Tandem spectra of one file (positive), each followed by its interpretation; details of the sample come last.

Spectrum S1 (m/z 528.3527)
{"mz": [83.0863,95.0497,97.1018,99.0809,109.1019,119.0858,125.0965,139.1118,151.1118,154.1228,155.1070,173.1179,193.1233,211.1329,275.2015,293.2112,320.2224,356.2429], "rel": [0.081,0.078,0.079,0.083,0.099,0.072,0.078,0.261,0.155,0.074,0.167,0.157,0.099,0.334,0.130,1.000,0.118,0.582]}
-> Ion C28H50NO8+; neutral C28H49NO8, RDBE 5; structure open. It comes off at 335 s.
Peak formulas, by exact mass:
83.0863 C6H11+
95.0497 C6H7O+
97.1018 C7H13+
99.0809 C6H11O+
109.1019 C8H13+
119.0858 C9H11+
125.0965 C8H13O+
139.1118 C9H15O+
151.1118 C10H15O+
154.1228 C9H16NO+
155.1070 C9H15O2+
173.1179 C9H17O3+
193.1233 C12H17O2+
211.1329 C12H19O3+
275.2015 C18H27O2+
293.2112 C18H29O3+
320.2224 C19H30NO3+
356.2429 C19H34NO5+

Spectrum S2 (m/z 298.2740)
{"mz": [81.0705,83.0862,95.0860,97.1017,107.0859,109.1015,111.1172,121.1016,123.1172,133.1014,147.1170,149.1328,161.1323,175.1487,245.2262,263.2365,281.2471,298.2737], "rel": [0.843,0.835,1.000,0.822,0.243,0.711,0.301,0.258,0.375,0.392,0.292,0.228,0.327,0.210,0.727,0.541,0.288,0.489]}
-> The ion is C18H36NO2+. Confidence 1.00. It comes off at 321 s.
Peak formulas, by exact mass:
81.0705 C6H9+
83.0862 C6H11+
95.0860 C7H11+
97.1017 C7H13+
107.0859 C8H11+
109.1015 C8H13+
111.1172 C8H15+
123.1172 C9H15+
133.1014 C10H13+
147.1170 C11H15+
149.1328 C11H17+
161.1323 C12H17+
245.2262 C18H29+
298.2737 C18H36NO2+ precursor

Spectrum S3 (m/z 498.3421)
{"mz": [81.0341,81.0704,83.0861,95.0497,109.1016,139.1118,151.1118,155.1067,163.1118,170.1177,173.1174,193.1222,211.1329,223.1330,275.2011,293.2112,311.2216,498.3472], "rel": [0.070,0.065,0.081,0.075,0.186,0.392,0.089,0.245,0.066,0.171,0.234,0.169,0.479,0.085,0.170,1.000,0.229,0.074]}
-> The ion is C27H48NO7+. Confidence 0.91. It comes off at 310 s.
Peak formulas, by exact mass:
81.0341 C5H5O+
81.0704 C6H9+
83.0861 C6H11+
95.0497 C6H7O+
109.1016 C8H13+
139.1118 C9H15O+
151.1118 C10H15O+
155.1067 C9H15O2+
163.1118 C11H15O+
170.1177 C9H16NO2+
173.1174 C9H17O3+
193.1222 C12H17O2+
211.1329 C12H19O3+
223.1330 C13H19O3+
275.2011 C18H27O2+
293.2112 C18H29O3+
311.2216 C18H31O4+
498.3472 C27H48NO7+ precursor

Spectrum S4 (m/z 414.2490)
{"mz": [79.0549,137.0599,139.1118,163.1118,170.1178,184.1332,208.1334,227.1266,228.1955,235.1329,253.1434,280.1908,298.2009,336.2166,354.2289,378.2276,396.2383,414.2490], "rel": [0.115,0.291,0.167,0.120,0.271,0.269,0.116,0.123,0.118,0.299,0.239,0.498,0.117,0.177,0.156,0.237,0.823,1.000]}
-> Level 4: C21H35NO7 | [M+H]+. It comes off at 276 s.
Peak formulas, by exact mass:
79.0549 C6H7+
137.0599 C8H9O2+
139.1118 C9H15O+
163.1118 C11H15O+
170.1178 C9H16NO2+
184.1332 C10H18NO2+
208.1334 C12H18NO2+
228.1955 C13H26NO2+
235.1329 C14H19O3+
253.1434 C14H21O4+
280.1908 C16H26NO3+
354.2289 C19H32NO5+
378.2276 C21H32NO5+
396.2383 C21H34NO6+
414.2490 C21H36NO7+ precursor

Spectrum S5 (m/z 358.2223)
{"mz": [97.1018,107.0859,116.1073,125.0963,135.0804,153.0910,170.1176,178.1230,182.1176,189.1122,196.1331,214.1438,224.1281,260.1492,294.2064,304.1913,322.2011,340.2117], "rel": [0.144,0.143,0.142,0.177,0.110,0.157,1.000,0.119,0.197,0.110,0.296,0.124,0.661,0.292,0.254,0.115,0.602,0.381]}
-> Likely formula C18H31NO6 ([M+H]+, ion C18H32NO6+). Confidence 0.89. It comes off at 280 s.
Peak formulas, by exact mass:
97.1018 C7H13+
107.0859 C8H11+
116.1073 C6H14NO+
125.0963 C8H13O+
135.0804 C9H11O+
153.0910 C9H13O2+
170.1176 C9H16NO2+
178.1230 C11H16NO+
182.1176 C10H16NO2+
189.1122 C9H17O4+
196.1331 C11H18NO2+
214.1438 C11H20NO3+
224.1281 C12H18NO3+
260.1492 C12H22NO5+
294.2064 C17H28NO3+
304.1913 C18H26NO3+
322.2011 C18H28NO4+
340.2117 C18H30NO5+

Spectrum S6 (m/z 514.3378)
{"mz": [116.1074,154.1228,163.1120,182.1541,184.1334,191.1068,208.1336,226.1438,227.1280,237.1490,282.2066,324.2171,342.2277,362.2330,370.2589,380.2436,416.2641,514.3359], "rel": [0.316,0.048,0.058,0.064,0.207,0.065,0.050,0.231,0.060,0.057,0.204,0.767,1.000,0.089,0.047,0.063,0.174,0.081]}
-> Best formula C27H47NO8 as [M+H]+; not identified further. It comes off at 330 s.
Peak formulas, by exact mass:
116.1074 C6H14NO+
154.1228 C9H16NO+
163.1120 C11H15O+
182.1541 C11H20NO+
184.1334 C10H18NO2+
191.1068 C12H15O2+
208.1336 C12H18NO2+
226.1438 C12H20NO3+
227.1280 C12H19O4+
237.1490 C14H21O3+
282.2066 C16H28NO3+
324.2171 C18H30NO4+
342.2277 C18H32NO5+
370.2589 C20H36NO5+
380.2436 C21H34NO5+
416.2641 C21H38NO7+
514.3359 C27H48NO8+ precursor

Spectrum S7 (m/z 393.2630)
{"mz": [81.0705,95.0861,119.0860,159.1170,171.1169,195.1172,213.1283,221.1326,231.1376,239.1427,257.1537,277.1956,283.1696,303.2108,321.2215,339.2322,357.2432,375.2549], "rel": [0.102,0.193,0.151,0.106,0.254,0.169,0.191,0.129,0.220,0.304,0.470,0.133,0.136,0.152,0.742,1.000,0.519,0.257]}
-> Likely formula C23H36O5 ([M+H]+, ion C23H37O5+). Confidence 0.88. It comes off at 275 s.
Ranked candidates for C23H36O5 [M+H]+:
CC(CC(=O)O)C1CCC2C3C(=O)CC4CC(O)CCC4(C)C3CC(O)C12C: 0.48
CC(CCC(=O)O)C1CCC2C3C(O)CC4CC(O)CCC4(C)C3CC3OC312: 0.06
20,22-dihydrodigoxigenin, CC12CCC(O)CC1CCC1C2CC(O)C2(C)C(C3COC(=O)C3)CCC12O: 0.04
CC(CCC(=O)O)C1CCC2C3CCC4CC(O)CCC4(C)C3C(=O)C(O)C12: 0.03
not listed: 0.39
Peak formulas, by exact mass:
81.0705 C6H9+
95.0861 C7H11+
119.0860 C9H11+
159.1170 C12H15+
171.1169 C13H15+
195.1172 C15H15+
213.1283 C15H17O+
231.1376 C15H19O2+
277.1956 C21H25+
303.2108 C23H27+
321.2215 C23H29O+
339.2322 C23H31O2+
357.2432 C23H33O3+
375.2549 C23H35O4+

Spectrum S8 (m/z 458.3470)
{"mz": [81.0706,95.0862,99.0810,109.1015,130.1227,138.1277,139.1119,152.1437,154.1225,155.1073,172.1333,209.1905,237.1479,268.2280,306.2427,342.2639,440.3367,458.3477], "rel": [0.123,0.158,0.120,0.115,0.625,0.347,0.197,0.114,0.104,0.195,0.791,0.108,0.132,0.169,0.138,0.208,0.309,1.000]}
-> The ion is C25H48NO6+. Confidence 0.92. It comes off at 278 s.
Peak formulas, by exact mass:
81.0706 C6H9+
95.0862 C7H11+
99.0810 C6H11O+
109.1015 C8H13+
130.1227 C7H16NO+
138.1277 C9H16N+
139.1119 C9H15O+
152.1437 C10H18N+
154.1225 C9H16NO+
155.1073 C9H15O2+
172.1333 C9H18NO2+
209.1905 C14H25O+
268.2280 C16H30NO2+
342.2639 C19H36NO4+
458.3477 C25H48NO6+ precursor

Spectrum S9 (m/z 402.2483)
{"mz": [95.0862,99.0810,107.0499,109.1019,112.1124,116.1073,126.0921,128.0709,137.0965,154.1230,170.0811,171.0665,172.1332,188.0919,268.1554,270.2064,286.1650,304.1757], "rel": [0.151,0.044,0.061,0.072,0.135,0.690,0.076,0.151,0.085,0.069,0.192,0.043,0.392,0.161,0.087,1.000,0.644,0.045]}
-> Best ion formula, uncertain: C20H36NO7+. Confidence 0.65. It comes off at 307 s.
Peak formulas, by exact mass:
95.0862 C7H11+
99.0810 C6H11O+
107.0499 C7H7O+
109.1019 C8H13+
112.1124 C7H14N+
116.1073 C6H14NO+
126.0921 C7H12NO+
128.0709 C6H10NO2+
137.0965 C9H13O+
154.1230 C9H16NO+
170.0811 C8H12NO3+
171.0665 C8H11O4+
172.1332 C9H18NO2+
188.0919 C8H14NO4+
268.1554 C14H22NO4+
270.2064 C15H28NO3+
286.1650 C14H24NO5+
304.1757 C14H26NO6+

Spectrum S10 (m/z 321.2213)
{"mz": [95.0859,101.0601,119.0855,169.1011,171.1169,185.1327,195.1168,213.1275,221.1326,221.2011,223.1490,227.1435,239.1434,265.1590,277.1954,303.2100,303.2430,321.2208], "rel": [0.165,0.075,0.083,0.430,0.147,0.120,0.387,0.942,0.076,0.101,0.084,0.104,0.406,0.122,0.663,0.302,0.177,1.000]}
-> Best ion formula, uncertain: C23H29O+. Confidence 0.75. It comes off at 276 s.
Peak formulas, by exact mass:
95.0859 C7H11+
119.0855 C9H11+
169.1011 C13H13+
171.1169 C13H15+
185.1327 C14H17+
195.1168 C15H15+
213.1275 C15H17O+
221.1326 C17H17+
223.1490 C17H19+
227.1435 C16H19O+
239.1434 C17H19O+
265.1590 C19H21O+
277.1954 C21H25+
321.2208 C23H29O+ precursor

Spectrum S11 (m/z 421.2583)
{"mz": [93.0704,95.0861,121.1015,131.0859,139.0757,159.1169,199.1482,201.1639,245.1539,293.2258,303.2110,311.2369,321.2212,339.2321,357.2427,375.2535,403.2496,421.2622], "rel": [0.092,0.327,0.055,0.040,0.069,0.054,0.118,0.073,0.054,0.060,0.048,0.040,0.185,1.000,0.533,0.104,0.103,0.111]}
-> Likely formula C24H36O6 ([M+H]+, ion C24H37O6+). Confidence 0.89. It comes off at 313 s.
Peak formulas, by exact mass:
93.0704 C7H9+
95.0861 C7H11+
139.0757 C8H11O2+
159.1169 C12H15+
199.1482 C15H19+
201.1639 C15H21+
245.1539 C16H21O2+
303.2110 C23H27+
311.2369 C22H31O+
321.2212 C23H29O+
339.2321 C23H31O2+
357.2427 C23H33O3+
375.2535 C23H35O4+
403.2496 C24H35O5+
421.2622 C24H37O6+ precursor

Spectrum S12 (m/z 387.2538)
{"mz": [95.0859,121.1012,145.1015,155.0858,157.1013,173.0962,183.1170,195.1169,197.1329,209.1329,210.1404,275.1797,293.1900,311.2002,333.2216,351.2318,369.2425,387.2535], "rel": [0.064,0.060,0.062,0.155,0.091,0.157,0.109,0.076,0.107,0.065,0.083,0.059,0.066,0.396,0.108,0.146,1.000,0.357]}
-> The ion is C24H35O4+. Confidence 1.00. It comes off at 314 s.
Ranked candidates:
12alpha-hydroxy-3-oxochola-4,6-dien-24-oate, CC(CCC(=O)O)C1CCC2C3C=CC4=CC(=O)CCC4(C)C3CC(O)C12C as [M+H]+: 0.30
7alpha,12alpha-dihydroxy-3-oxochol-4-en-24-oate, CC(CCC(=O)O)C1CCC2C3C(O)CC4=CC(=O)CCC4(C)C3CC(O)C12C as [M+H-H2O]+: 0.05
not listed: 0.65
Peak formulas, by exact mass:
95.0859 C7H11+
145.1015 C11H13+
155.0858 C12H11+
157.1013 C12H13+
173.0962 C12H13O+
183.1170 C14H15+
195.1169 C15H15+
197.1329 C15H17+
209.1329 C16H17+
275.1797 C21H23+
293.1900 C21H25O+
333.2216 C24H29O+
351.2318 C24H31O2+
369.2425 C24H33O3+
387.2535 C24H35O4+ precursor

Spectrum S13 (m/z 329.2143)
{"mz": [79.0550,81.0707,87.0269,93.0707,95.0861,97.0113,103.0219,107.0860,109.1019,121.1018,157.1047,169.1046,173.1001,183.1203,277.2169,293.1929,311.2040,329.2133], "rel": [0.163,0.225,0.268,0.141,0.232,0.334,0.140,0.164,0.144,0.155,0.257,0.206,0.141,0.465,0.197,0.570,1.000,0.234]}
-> The ion is C18H33O3S+. Confidence 0.91. It comes off at 346 s.
Peak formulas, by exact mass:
79.0550 C6H7+
81.0707 C6H9+
87.0269 C4H7S+
93.0707 C7H9+
95.0861 C7H11+
97.0113 C5H5S+
103.0219 C4H7OS+
107.0860 C8H11+
109.1019 C8H13+
157.1047 C9H17S+
169.1046 C10H17S+
173.1001 C9H17OS+
183.1203 C11H19S+
277.2169 C18H29O2+
311.2040 C18H31O2S+
329.2133 C18H33O3S+ precursor

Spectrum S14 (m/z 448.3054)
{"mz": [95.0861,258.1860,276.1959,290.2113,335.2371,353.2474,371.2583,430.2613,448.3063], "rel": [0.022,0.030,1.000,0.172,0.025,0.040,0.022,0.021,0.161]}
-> The ion is C26H42NO5+. Confidence 0.99. It comes off at 282 s.
Peak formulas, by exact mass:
276.1959 C17H26NO2+
290.2113 C18H28NO2+
353.2474 C24H33O2+
448.3063 C26H42NO5+ precursor

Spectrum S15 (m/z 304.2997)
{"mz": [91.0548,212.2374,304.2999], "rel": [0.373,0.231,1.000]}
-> The ion is C21H38N+. Class: Benzene and substituted derivatives. Confidence 1.00. It comes off at 327 s.
Peak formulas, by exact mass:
91.0548 C7H7+
212.2374 C14H30N+
304.2999 C21H38N+ precursor

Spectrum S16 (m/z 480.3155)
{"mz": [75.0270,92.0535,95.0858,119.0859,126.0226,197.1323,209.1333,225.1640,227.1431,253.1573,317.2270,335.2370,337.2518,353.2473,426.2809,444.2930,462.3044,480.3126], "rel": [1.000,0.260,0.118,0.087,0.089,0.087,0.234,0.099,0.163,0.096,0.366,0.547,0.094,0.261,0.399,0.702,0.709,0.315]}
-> Likely formula C27H45NO4S ([M+H]+, ion C27H46NO4S+). Confidence 0.93. It comes off at 302 s.
Ranked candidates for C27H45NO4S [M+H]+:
CSCCNC(=O)CCC(C)C1CCC2C3C(O)CC4CC(O)CCC4(C)C3CC(=O)C12C (in silico): 0.14
not listed: 0.86
Peak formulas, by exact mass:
75.0270 C3H7S+
92.0535 C3H10NS+
95.0858 C7H11+
119.0859 C9H11+
126.0226 C2H8NO3S+
197.1323 C15H17+
209.1333 C16H17+
225.1640 C17H21+
227.1431 C16H19O+
317.2270 C24H29+
335.2370 C24H31O+
353.2473 C24H33O2+
426.2809 C24H42O4S+•
444.2930 C27H42NO2S+
462.3044 C27H44NO3S+
480.3126 C27H46NO4S+ precursor

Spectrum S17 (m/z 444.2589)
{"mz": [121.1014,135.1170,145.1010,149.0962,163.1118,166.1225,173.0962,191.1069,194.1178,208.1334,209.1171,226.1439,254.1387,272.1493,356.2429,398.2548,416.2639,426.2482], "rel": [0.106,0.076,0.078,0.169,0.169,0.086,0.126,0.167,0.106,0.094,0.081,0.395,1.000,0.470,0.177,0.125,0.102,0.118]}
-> Likely formula C22H37NO8 ([M+H]+, ion C22H38NO8+). Confidence 0.75. It comes off at 291 s.
Peak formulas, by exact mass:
135.1170 C10H15+
145.1010 C11H13+
149.0962 C10H13O+
163.1118 C11H15O+
166.1225 C10H16NO+
173.0962 C12H13O+
191.1069 C12H15O2+
194.1178 C11H16NO2+
208.1334 C12H18NO2+
209.1171 C12H17O3+
226.1439 C12H20NO3+
254.1387 C13H20NO4+
272.1493 C13H22NO5+
356.2429 C19H34NO5+
398.2548 C21H36NO6+

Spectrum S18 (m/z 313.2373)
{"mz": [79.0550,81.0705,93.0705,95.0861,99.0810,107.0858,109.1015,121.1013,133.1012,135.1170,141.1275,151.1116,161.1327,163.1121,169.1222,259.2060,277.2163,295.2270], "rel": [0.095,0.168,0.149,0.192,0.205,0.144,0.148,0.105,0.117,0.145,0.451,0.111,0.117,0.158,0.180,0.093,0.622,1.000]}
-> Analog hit: FA 18:2;O | [M+H]+ | delta +15.9949 | +O. 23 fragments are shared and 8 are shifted. So [M+H]+ of C18H32O4. Treat the relationship as a lead only. It comes off at 302 s.
Peak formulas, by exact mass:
79.0550 C6H7+
81.0705 C6H9+
93.0705 C7H9+
95.0861 C7H11+
99.0810 C6H11O+
107.0858 C8H11+
109.1015 C8H13+
133.1012 C10H13+
135.1170 C10H15+
151.1116 C10H15O+
161.1327 C12H17+
163.1121 C11H15O+
169.1222 C10H17O2+
259.2060 C18H27O+
277.2163 C18H29O2+
295.2270 C18H31O3+

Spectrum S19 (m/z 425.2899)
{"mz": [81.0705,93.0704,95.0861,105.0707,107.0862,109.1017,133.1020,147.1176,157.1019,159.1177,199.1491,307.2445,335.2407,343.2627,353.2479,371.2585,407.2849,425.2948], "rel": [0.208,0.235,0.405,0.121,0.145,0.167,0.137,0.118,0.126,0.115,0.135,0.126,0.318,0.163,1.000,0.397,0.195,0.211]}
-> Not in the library, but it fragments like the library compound (CC(CCC(=O)O)C1CCC2C3C(=O)C(O)C4CC(O)CCC4(C)C3CCC12C) offset by +18.0106 = +H2O. (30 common, 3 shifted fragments) That gives C24H41O6+. Likely change: water added: a hydrated form, or a less dehydrated ion of the same compound. Treat the relationship as a lead only. It comes off at 315 s.
Peak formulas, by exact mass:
81.0705 C6H9+
93.0704 C7H9+
95.0861 C7H11+
105.0707 C8H9+
107.0862 C8H11+
109.1017 C8H13+
133.1020 C10H13+
147.1176 C11H15+
157.1019 C12H13+
159.1177 C12H15+
199.1491 C15H19+
353.2479 C24H33O2+
371.2585 C24H35O3+
425.2948 C24H41O6+ precursor

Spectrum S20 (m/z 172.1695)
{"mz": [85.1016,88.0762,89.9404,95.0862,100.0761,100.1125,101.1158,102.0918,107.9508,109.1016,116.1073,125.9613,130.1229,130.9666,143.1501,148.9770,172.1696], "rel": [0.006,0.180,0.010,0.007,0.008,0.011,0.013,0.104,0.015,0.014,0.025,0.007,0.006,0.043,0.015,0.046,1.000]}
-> Likely formula C10H21NO ([M+H]+, ion C10H22NO+). Confidence 0.99. It comes off at 310 s.
Ranked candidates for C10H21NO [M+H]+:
Decanamide, CCCCCCCCCC(N)=O: 0.12
N,N-Dimethyloctanamide, CCCCCCCC(=O)N(C)C: 0.07
not listed: 0.81
Peak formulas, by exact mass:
88.0762 C4H10NO+
100.0761 C5H10NO+
100.1125 C6H14N+
102.0918 C5H12NO+
109.1016 C8H13+
116.1073 C6H14NO+
172.1696 C10H22NO+ precursor

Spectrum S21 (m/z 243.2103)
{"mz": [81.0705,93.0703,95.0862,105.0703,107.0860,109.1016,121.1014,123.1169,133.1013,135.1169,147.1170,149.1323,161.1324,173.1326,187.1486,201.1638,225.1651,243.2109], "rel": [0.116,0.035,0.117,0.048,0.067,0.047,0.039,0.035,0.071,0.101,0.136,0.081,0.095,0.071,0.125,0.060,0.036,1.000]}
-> The ion is C18H27+. Confidence 1.00. It comes off at 344 s.
Peak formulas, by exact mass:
81.0705 C6H9+
93.0703 C7H9+
95.0862 C7H11+
105.0703 C8H9+
107.0860 C8H11+
109.1016 C8H13+
123.1169 C9H15+
133.1013 C10H13+
135.1169 C10H15+
147.1170 C11H15+
149.1323 C11H17+
161.1324 C12H17+
173.1326 C13H17+
187.1486 C14H19+
201.1638 C15H21+
243.2109 C18H27+ precursor

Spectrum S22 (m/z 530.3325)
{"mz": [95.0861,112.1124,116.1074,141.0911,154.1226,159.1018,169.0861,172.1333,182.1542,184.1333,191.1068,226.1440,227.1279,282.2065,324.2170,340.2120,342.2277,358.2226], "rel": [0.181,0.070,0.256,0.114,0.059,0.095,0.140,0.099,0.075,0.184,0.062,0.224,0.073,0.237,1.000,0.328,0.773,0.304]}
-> Best ion formula, uncertain: C27H48NO9+. Confidence 0.56. It comes off at 316 s.
Peak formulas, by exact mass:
95.0861 C7H11+
112.1124 C7H14N+
116.1074 C6H14NO+
141.0911 C8H13O2+
154.1226 C9H16NO+
159.1018 C8H15O3+
169.0861 C9H13O3+
172.1333 C9H18NO2+
182.1542 C11H20NO+
184.1333 C10H18NO2+
191.1068 C12H15O2+
226.1440 C12H20NO3+
227.1279 C12H19O4+
282.2065 C16H28NO3+
324.2170 C18H30NO4+
340.2120 C18H30NO5+
342.2277 C18H32NO5+
358.2226 C18H32NO6+

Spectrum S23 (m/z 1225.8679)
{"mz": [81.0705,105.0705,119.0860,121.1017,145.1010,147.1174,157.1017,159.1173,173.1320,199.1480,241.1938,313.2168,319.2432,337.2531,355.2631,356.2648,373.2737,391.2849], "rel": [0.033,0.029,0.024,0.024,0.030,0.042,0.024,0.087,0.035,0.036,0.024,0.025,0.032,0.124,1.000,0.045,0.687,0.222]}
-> No confident match or formula. It comes off at 297 s.

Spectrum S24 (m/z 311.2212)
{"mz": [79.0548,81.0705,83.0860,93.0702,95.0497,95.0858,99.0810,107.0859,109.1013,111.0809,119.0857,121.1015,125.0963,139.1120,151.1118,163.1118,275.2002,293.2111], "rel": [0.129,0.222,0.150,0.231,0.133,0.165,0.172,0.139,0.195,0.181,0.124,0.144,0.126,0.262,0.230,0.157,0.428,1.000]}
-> The ion is C18H31O4+. Confidence 1.00. It comes off at 297 s.
Peak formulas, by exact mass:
79.0548 C6H7+
81.0705 C6H9+
83.0860 C6H11+
93.0702 C7H9+
95.0497 C6H7O+
95.0858 C7H11+
99.0810 C6H11O+
107.0859 C8H11+
109.1013 C8H13+
111.0809 C7H11O+
119.0857 C9H11+
125.0963 C8H13O+
139.1120 C9H15O+
151.1118 C10H15O+
163.1118 C11H15O+
293.2111 C18H29O3+

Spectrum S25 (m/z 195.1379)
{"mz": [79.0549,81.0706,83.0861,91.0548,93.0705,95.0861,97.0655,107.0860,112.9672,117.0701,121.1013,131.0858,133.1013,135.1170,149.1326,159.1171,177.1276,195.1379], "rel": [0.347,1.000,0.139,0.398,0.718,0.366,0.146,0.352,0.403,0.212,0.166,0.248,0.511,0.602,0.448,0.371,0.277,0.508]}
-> The ion is C12H19O2+. Confidence 1.00. It comes off at 282 s.
Peak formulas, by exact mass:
79.0549 C6H7+
81.0706 C6H9+
83.0861 C6H11+
91.0548 C7H7+
93.0705 C7H9+
95.0861 C7H11+
97.0655 C6H9O+
107.0860 C8H11+
117.0701 C9H9+
131.0858 C10H11+
133.1013 C10H13+
135.1170 C10H15+
149.1326 C11H17+
159.1171 C12H15+
177.1276 C12H17O+
195.1379 C12H19O2+ precursor

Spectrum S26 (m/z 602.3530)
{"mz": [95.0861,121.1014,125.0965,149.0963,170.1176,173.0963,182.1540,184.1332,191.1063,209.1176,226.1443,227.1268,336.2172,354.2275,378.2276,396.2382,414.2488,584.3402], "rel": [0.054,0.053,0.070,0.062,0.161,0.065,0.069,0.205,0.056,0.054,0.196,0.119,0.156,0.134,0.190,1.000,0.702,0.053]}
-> Best ion formula, uncertain: C30H52NO11+. Confidence 0.65. It comes off at 298 s.
Peak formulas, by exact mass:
95.0861 C7H11+
125.0965 C8H13O+
149.0963 C10H13O+
170.1176 C9H16NO2+
173.0963 C12H13O+
182.1540 C11H20NO+
184.1332 C10H18NO2+
191.1063 C12H15O2+
209.1176 C12H17O3+
226.1443 C12H20NO3+
336.2172 C19H30NO4+
354.2275 C19H32NO5+
378.2276 C21H32NO5+
396.2382 C21H34NO6+
414.2488 C21H36NO7+

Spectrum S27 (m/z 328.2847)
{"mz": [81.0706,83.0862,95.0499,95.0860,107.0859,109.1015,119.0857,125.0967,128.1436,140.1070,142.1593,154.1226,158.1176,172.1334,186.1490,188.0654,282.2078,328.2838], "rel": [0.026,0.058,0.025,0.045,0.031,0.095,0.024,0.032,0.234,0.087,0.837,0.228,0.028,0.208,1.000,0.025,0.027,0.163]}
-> The ion is C19H38NO3+. Confidence 0.99. It comes off at 290 s.
Peak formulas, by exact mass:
83.0862 C6H11+
95.0860 C7H11+
109.1015 C8H13+
128.1436 C8H18N+
140.1070 C8H14NO+
142.1593 C9H20N+
154.1226 C9H16NO+
172.1334 C9H18NO2+
186.1490 C10H20NO2+
328.2838 C19H38NO3+ precursor

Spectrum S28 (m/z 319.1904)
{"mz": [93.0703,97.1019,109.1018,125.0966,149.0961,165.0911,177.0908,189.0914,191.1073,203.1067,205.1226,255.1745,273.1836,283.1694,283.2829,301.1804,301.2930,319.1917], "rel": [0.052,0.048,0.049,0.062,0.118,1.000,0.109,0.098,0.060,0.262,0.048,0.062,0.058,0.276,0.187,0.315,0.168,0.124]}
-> The ion is C19H27O4+. Confidence 1.00. It comes off at 307 s.
Peak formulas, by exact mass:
93.0703 C7H9+
97.1019 C7H13+
109.1018 C8H13+
125.0966 C8H13O+
149.0961 C10H13O+
165.0911 C10H13O2+
177.0908 C11H13O2+
189.0914 C12H13O2+
191.1073 C12H15O2+
203.1067 C13H15O2+
205.1226 C13H17O2+
255.1745 C18H23O+
283.1694 C19H23O2+
301.1804 C19H25O3+
319.1917 C19H27O4+ precursor

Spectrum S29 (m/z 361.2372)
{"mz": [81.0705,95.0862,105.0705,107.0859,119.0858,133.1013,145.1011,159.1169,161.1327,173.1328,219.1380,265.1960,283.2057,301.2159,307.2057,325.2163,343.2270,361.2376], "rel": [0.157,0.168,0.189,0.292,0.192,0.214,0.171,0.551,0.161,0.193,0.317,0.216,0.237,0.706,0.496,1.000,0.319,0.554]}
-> The ion is C22H33O4+. Confidence 0.99. It comes off at 293 s.
Peak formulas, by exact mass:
81.0705 C6H9+
95.0862 C7H11+
105.0705 C8H9+
107.0859 C8H11+
119.0858 C9H11+
133.1013 C10H13+
145.1011 C11H13+
159.1169 C12H15+
161.1327 C12H17+
173.1328 C13H17+
219.1380 C14H19O2+
265.1960 C20H25+
283.2057 C20H27O+
307.2057 C22H27O+
325.2163 C22H29O2+
343.2270 C22H31O3+
361.2376 C22H33O4+ precursor

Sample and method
Sample origin: Mus musculus
Acquired on: Q Exactive
Study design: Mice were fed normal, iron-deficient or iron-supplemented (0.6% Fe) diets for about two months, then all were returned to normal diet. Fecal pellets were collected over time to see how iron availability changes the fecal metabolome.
Time: day 61
Extract: methanol-water (4:1)
Treatment: iron-supplemented diet (0.6% Fe)
Method: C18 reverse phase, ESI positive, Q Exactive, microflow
Health: healthy
Material: feces
Title: 09182020 Mouse diet study microflow
